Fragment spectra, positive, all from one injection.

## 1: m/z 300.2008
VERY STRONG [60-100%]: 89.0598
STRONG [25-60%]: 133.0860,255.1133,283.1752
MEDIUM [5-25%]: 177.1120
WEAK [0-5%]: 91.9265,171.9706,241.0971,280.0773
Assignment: [M+NH4]+ of C12H26O7: Hexaethylene glycol, OCCOCCOCCOCCOCCOCCO, or an isomer much like it. Class: Organooxygen compounds. It comes off at 3.2 min.
Peak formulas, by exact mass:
- m/z 89.0598 C4H9O2+
- m/z 133.0860 C6H13O3+
- m/z 283.1752 C12H27O7+ (loss of NH3)
Possible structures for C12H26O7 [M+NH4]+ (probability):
- Hexaethylene glycol, OCCOCCOCCOCCOCCOCCO: 45%
- not listed: 55%

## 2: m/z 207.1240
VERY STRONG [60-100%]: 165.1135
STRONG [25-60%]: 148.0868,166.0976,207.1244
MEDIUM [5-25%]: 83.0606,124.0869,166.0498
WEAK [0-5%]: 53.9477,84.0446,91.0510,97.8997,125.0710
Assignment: The ion is C10H15N4O+. It comes off at 8.7 min.
Peak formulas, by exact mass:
- m/z 83.0606 C4H7N2+
- m/z 124.0869 C6H10N3+ (loss of C4H5NO)
- m/z 148.0868 C8H10N3+ (loss of C2H5NO)
- m/z 165.1135 C8H13N4+ (loss of C2H2O)
- m/z 166.0976 C8H12N3O+ (loss of C2H3N)
- m/z 207.1244 C10H15N4O+ precursor

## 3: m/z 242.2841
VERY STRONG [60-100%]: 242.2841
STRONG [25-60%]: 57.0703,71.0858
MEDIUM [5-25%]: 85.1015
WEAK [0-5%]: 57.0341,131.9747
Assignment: The ion is C16H36N+. Class: Organonitrogen compounds. It comes off at 7.0 min.
Peak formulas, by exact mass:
- m/z 57.0703 C4H9+
- m/z 71.0858 C5H11+
- m/z 85.1015 C6H13+
- m/z 242.2841 C16H36N+ precursor

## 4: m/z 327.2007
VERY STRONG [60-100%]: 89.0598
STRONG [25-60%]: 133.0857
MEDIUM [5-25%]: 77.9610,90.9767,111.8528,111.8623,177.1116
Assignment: [M+H]+ of C14H30O8: heptaethylene glycol, OCCOCCOCCOCCOCCOCCOCCO, or an isomer much like it. It comes off at 7.4 min.
Peak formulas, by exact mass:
- m/z 89.0598 C4H9O2+
- m/z 133.0857 C6H13O3+
- m/z 177.1116 C8H17O4+
Possible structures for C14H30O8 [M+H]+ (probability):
- heptaethylene glycol, OCCOCCOCCOCCOCCOCCOCCO: 48%
- not listed: 52%

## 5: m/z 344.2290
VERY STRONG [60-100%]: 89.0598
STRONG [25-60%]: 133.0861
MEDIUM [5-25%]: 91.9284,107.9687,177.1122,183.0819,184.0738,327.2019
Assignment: [M+NH4]+ of C14H30O8: heptaethylene glycol, OCCOCCOCCOCCOCCOCCOCCO, or an isomer much like it. Class: Organooxygen compounds. It comes off at 6.8 min.
Peak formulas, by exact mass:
- m/z 89.0598 C4H9O2+
- m/z 133.0861 C6H13O3+
- m/z 177.1122 C8H17O4+
- m/z 184.0738 C9H12O4+•
- m/z 327.2019 C14H31O8+ (loss of NH3)
Possible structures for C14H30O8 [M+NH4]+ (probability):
- heptaethylene glycol, OCCOCCOCCOCCOCCOCCOCCO: 47%
- not listed: 53%

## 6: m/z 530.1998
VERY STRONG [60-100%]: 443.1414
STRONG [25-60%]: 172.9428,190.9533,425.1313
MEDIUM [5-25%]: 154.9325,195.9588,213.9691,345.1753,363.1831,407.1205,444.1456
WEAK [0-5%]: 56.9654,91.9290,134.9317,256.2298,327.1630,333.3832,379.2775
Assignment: Unknown. It comes off at 4.2 min.

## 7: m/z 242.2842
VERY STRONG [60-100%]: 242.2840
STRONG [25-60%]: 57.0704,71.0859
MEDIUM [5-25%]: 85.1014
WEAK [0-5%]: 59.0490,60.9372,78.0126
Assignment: The ion is C16H36N+. Class: Organonitrogen compounds. It comes off at 7.5 min.
Peak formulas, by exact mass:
- m/z 57.0704 C4H9+
- m/z 71.0859 C5H11+
- m/z 85.1014 C6H13+
- m/z 242.2840 C16H36N+ precursor

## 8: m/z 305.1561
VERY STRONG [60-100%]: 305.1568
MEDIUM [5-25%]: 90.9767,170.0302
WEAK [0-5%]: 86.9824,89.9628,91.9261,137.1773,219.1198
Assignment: Unassigned. It comes off at 8.5 min.

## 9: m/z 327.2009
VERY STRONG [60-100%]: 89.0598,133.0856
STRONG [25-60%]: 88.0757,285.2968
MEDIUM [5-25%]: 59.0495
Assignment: [M+H]+ of C14H30O8: heptaethylene glycol, OCCOCCOCCOCCOCCOCCOCCO. Class: Organooxygen compounds. It comes off at 6.6 min.
Peak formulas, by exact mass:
- m/z 59.0495 C3H7O+
- m/z 89.0598 C4H9O2+ (piece *CCOCCO)
- m/z 133.0856 C6H13O3+ (piece *CCOCCOCCO)
Possible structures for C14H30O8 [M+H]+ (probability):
- heptaethylene glycol, OCCOCCOCCOCCOCCOCCOCCO: 94%
- not listed: 6%

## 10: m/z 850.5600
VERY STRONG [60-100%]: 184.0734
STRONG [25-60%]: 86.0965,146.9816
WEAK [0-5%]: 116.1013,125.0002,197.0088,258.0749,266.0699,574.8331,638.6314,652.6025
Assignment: No annotation. It comes off at 7.0 min.

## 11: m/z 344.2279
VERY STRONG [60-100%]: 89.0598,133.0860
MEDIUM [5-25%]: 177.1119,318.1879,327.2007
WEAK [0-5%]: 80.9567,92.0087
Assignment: [M+NH4]+ of C14H30O8: heptaethylene glycol, OCCOCCOCCOCCOCCOCCOCCO, or an isomer much like it. Class: Organooxygen compounds. It comes off at 4.2 min.
Peak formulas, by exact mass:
- m/z 89.0598 C4H9O2+
- m/z 133.0860 C6H13O3+
- m/z 177.1119 C8H17O4+
- m/z 327.2007 C14H31O8+ (loss of NH3)
Possible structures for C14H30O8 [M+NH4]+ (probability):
- heptaethylene glycol, OCCOCCOCCOCCOCCOCCOCCO: 47%
- not listed: 53%

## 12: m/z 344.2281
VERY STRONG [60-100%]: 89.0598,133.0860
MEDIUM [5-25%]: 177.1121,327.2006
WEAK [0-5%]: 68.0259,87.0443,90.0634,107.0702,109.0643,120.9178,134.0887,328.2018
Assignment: [M+NH4]+ of C14H30O8: heptaethylene glycol, OCCOCCOCCOCCOCCOCCOCCO, or an isomer much like it. Class: Organooxygen compounds. It comes off at 3.2 min.
Peak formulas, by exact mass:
- m/z 89.0598 C4H9O2+
- m/z 133.0860 C6H13O3+
- m/z 177.1121 C8H17O4+
- m/z 327.2006 C14H31O8+ (loss of NH3)
Possible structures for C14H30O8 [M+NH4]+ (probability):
- heptaethylene glycol, OCCOCCOCCOCCOCCOCCOCCO: 48%
- not listed: 52%

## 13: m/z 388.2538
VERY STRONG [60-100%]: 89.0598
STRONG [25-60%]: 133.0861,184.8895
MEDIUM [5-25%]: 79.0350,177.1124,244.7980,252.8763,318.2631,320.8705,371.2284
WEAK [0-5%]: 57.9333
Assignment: [M+NH4]+ of C16H34O9: Octaethylene glycol, OCCOCCOCCOCCOCCOCCOCCOCCO, or an isomer much like it. Class: Organooxygen compounds. It comes off at 8.0 min.
Peak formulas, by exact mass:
- m/z 89.0598 C4H9O2+
- m/z 133.0861 C6H13O3+
- m/z 177.1124 C8H17O4+
- m/z 371.2284 C16H35O9+ (loss of NH3)
Possible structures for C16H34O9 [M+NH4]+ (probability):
- Octaethylene glycol, OCCOCCOCCOCCOCCOCCOCCOCCO: 45%
- not listed: 55%

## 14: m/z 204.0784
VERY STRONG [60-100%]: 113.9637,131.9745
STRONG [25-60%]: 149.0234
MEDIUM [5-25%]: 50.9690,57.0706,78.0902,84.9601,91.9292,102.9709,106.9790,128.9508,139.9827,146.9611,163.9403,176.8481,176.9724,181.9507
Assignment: Not annotated. It comes off at 4.7 min.

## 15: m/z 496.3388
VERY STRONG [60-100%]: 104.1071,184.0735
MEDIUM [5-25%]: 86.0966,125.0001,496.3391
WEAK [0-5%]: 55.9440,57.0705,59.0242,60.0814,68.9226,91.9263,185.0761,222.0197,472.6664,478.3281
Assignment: lysophosphatidylcholine; LPC 16:0; C24H50NO7P; [M+H]+. Branching and the place of the chain on the backbone are not determined. It comes off at 6.8 min.
Peak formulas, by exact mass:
- m/z 86.0966 C5H12N+
- m/z 104.1071 C5H14NO+
- m/z 125.0001 C2H6O4P+
- m/z 184.0735 C5H15NO4P+
- m/z 496.3391 C24H51NO7P+ precursor

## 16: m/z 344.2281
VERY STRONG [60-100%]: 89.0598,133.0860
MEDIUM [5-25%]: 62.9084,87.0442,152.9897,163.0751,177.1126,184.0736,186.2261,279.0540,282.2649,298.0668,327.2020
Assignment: [M+NH4]+ of C14H30O8: heptaethylene glycol, OCCOCCOCCOCCOCCOCCOCCO, or an isomer much like it. Class: Organooxygen compounds. It comes off at 5.7 min.
Peak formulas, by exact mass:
- m/z 87.0442 C4H7O2+
- m/z 89.0598 C4H9O2+
- m/z 133.0860 C6H13O3+
- m/z 163.0751 C10H11O2+
- m/z 177.1126 C8H17O4+
- m/z 327.2020 C14H31O8+ (loss of NH3)
Possible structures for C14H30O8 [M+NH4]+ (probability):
- heptaethylene glycol, OCCOCCOCCOCCOCCOCCOCCO: 46%
- not listed: 54%

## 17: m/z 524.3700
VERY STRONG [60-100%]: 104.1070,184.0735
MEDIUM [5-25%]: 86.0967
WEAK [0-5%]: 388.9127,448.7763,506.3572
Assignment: Level 3: LPC 18:0 | C26H54NO7P | [M+H]+. Branching and the place of the chain on the backbone are not determined. It comes off at 7.3 min.
Peak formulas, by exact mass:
- m/z 86.0967 C5H12N+
- m/z 104.1070 C5H14NO+
- m/z 184.0735 C5H15NO4P+

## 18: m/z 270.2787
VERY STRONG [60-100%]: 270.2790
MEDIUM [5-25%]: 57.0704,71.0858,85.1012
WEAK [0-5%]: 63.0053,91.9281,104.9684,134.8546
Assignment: The ion is C17H36NO+. It comes off at 7.0 min.
Peak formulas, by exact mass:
- m/z 57.0704 C4H9+
- m/z 71.0858 C5H11+
- m/z 85.1012 C6H13+
- m/z 270.2790 C17H36NO+ precursor

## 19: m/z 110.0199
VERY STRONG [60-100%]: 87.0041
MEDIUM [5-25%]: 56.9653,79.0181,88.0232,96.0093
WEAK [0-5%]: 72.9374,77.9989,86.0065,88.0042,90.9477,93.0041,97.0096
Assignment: Unassigned. It comes off at 2.6 min.

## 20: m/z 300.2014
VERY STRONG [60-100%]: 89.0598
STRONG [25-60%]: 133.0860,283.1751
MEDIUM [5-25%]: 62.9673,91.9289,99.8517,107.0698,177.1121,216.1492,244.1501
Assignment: [M+NH4]+ of C12H26O7: Hexaethylene glycol, OCCOCCOCCOCCOCCOCCO, or an isomer much like it. Class: Organooxygen compounds. It comes off at 3.7 min.
Peak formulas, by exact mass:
- m/z 89.0598 C4H9O2+
- m/z 107.0698 C4H11O3+
- m/z 133.0860 C6H13O3+
- m/z 283.1751 C12H27O7+ (loss of NH3)
Possible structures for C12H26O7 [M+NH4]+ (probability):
- Hexaethylene glycol, OCCOCCOCCOCCOCCOCCO: 46%
- not listed: 54%

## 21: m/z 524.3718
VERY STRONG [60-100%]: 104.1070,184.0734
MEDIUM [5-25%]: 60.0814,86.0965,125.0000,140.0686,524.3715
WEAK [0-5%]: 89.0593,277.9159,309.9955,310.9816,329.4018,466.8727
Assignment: LPC 18:0, C26H54NO7P, [M+H]+; lysophosphatidylcholine by its class-specific fragments. Branching and the place of the chain on the backbone are not determined. It comes off at 6.8 min.
Peak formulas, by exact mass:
- m/z 60.0814 C3H10N+
- m/z 86.0965 C5H12N+
- m/z 104.1070 C5H14NO+
- m/z 125.0000 C2H6O4P+
- m/z 184.0734 C5H15NO4P+
- m/z 524.3715 C26H55NO7P+ precursor

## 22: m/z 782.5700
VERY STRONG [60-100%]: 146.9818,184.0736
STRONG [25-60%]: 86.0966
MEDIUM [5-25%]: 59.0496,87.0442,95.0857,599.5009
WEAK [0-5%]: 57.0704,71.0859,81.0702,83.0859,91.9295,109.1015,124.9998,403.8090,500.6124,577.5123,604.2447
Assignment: The ion is C42H82NNaO8P+. Class: Glycerophospholipids. It comes off at 7.6 min.
Peak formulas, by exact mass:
- m/z 59.0496 C3H7O+
- m/z 86.0966 C5H12N+
- m/z 87.0442 C4H7O2+
- m/z 95.0857 C7H11+
- m/z 146.9818 C2H5NaO4P+
- m/z 599.5009 C37H68NaO4+

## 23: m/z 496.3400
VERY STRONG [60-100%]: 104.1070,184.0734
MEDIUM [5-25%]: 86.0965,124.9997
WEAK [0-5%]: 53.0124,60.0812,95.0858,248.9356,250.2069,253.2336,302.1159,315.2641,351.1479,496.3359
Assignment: lysophosphatidylcholine; LPC 16:0; C24H50NO7P; [M+H]+. It comes off at 7.3 min.
Peak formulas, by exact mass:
- m/z 60.0812 C3H10N+
- m/z 86.0965 C5H12N+
- m/z 104.1070 C5H14NO+
- m/z 124.9997 C2H6O4P+
- m/z 184.0734 C5H15NO4P+
- m/z 496.3359 C24H51NO7P+ precursor

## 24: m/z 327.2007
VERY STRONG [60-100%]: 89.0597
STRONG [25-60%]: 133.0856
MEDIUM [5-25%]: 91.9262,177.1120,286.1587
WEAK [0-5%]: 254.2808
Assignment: [M+H]+ of C14H30O8: heptaethylene glycol, OCCOCCOCCOCCOCCOCCOCCO, or an isomer much like it. Class: Organooxygen compounds. It comes off at 6.1 min.
Peak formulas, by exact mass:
- m/z 89.0597 C4H9O2+
- m/z 133.0856 C6H13O3+
- m/z 177.1120 C8H17O4+
Possible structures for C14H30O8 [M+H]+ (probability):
- heptaethylene glycol, OCCOCCOCCOCCOCCOCCOCCO: 48%
- not listed: 52%

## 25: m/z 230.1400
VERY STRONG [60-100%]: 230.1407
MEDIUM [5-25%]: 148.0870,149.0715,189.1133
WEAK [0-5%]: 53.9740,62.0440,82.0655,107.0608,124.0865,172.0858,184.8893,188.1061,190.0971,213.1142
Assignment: The ion is C12H16N5+. It comes off at 8.0 min.
Peak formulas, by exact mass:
- m/z 82.0655 C5H8N+
- m/z 107.0608 C6H7N2+
- m/z 124.0865 C6H10N3+
- m/z 148.0870 C8H10N3+ (loss of C4H6N2)
- m/z 188.1061 C10H12N4+•
- m/z 189.1133 C10H13N4+ (loss of C2H3N)
- m/z 213.1142 C12H13N4+ (loss of NH3)
- m/z 230.1407 C12H16N5+ precursor

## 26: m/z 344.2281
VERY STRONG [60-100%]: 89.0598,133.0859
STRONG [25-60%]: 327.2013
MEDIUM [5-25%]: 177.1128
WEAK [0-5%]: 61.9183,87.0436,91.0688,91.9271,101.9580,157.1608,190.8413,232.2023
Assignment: [M+NH4]+ of C14H30O8: heptaethylene glycol, OCCOCCOCCOCCOCCOCCOCCO, or an isomer much like it. It comes off at 3.7 min.
Peak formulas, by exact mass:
- m/z 87.0436 C4H7O2+
- m/z 89.0598 C4H9O2+
- m/z 133.0859 C6H13O3+
- m/z 177.1128 C8H17O4+
- m/z 327.2013 C14H31O8+ (loss of NH3)
Possible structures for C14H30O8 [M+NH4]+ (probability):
- heptaethylene glycol, OCCOCCOCCOCCOCCOCCOCCO: 47%
- not listed: 53%

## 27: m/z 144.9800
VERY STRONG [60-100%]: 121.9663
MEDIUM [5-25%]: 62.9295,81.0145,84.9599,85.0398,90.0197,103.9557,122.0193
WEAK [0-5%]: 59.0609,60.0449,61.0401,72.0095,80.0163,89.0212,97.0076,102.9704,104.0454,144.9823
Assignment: No annotation. It comes off at 5.5 min.

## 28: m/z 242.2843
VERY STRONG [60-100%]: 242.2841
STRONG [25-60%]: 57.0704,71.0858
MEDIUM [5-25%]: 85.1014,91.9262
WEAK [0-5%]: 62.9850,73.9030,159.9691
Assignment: The ion is C16H36N+. Class: Organonitrogen compounds. It comes off at 6.5 min.
Peak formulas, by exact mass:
- m/z 57.0704 C4H9+
- m/z 71.0858 C5H11+
- m/z 85.1014 C6H13+
- m/z 242.2841 C16H36N+ precursor

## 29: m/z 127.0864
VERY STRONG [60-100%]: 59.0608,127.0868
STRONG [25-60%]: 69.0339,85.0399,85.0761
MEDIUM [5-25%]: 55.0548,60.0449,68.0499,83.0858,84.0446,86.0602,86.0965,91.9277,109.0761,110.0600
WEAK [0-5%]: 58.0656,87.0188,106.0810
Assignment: The ion is C6H11N2O+. It comes off at 8.6 min.
Peak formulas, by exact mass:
- m/z 55.0548 C4H7+ (loss of C2H4N2O)
- m/z 58.0656 C3H8N+ (loss of C3H3NO)
- m/z 59.0608 C2H7N2+ (loss of C4H4O)
- m/z 60.0449 C2H6NO+ (loss of C4H5N)
- m/z 68.0499 C4H6N+ (loss of C2H5NO)
- m/z 69.0339 C4H5O+ (loss of C2H6N2)
- m/z 84.0446 C4H6NO+ (loss of C2H5N)
- m/z 85.0399 C3H5N2O+ (loss of C3H6)
- m/z 85.0761 C4H9N2+ (loss of C2H2O)
- m/z 86.0602 C4H8NO+ (loss of C2H3N)
- m/z 109.0761 C6H9N2+ (loss of H2O)
- m/z 110.0600 C6H8NO+ (loss of NH3)
- m/z 127.0868 C6H11N2O+ precursor

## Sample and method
Sample origin: Homo sapiens
Mass spectrometer: Q Exactive
Preparation in this study: DDA LC-MS/MS on Q Exactive; plasma (NIST SRM 1950) alone or spiked with PEG or swab extract.
This injection: treatment: spiked with polyethylene glycol; material: plasma (NIST SRM 1950); method: DDA, Q Exactive
Project: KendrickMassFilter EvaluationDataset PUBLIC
